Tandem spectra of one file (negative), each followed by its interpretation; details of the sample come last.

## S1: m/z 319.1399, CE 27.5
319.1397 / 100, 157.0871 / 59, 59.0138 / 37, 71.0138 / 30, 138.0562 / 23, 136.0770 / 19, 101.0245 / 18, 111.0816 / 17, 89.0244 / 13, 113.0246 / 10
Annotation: Fragments: 157.0871 C8H13O3-, 71.0138 C3H3O2-, 59.0138 C2H3O2-. C14H23O8-; most likely C14H24O8 as [M-H]-. No structure assigned.
Candidates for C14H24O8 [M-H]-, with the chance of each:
- O=C(O)C(OC1OC(CO)C(O)C(O)C1O)C1CCCCC1 (in silico) (0.09)
- C=CCCCCC(OC1OC(CO)C(O)C(O)C1O)C(=O)O (in silico) (0.03)
- something else (0.88)

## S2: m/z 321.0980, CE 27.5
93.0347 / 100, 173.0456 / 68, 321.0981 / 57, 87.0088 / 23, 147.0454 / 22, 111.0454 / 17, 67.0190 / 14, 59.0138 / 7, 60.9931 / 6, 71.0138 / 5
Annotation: The ion is C16H17O7-.

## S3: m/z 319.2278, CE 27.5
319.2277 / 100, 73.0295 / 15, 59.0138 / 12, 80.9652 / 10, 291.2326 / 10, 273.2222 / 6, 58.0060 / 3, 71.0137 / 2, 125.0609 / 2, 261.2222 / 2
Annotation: The ion is C20H31O3-.

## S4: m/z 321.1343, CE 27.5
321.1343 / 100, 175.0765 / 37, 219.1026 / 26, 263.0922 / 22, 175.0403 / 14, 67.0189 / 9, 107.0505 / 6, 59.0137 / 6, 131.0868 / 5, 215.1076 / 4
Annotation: C17H21O6-; most likely C17H22O6 as [M-H]-. No structure assigned.

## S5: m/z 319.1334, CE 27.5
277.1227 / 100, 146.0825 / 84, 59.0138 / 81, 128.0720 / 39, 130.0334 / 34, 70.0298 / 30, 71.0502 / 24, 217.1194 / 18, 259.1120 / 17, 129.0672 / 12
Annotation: Peaks explained: 277.1227 C11H21N2O4S-, 146.0825 C6H12NO3-, 128.0720 C6H10NO2-, 59.0138 C2H3O2-. The ion is C13H23N2O5S-.

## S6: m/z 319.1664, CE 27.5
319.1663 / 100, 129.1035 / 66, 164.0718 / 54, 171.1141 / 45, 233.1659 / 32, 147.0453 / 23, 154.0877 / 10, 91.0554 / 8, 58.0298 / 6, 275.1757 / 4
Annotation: The ion is C17H23N2O4-. Likely class: Carboxylic acids and derivatives.

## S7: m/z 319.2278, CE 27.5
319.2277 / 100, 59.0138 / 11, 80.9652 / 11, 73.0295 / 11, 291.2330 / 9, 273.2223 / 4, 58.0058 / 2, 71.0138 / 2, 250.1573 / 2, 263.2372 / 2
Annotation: The ion is C20H31O3-.

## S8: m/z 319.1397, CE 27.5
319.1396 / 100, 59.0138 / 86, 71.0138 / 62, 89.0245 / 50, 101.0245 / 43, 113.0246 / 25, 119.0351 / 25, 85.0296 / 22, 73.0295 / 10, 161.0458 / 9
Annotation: C14H23O8-; most likely C14H24O8 as [M-H]-. No structure assigned.

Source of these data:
Organism listed for the study: Coriandrum sativum
MS platform: Q Exactive
Data set: Reference metabolome of Coriandrum sativum, several tissues, redundant spectra removed
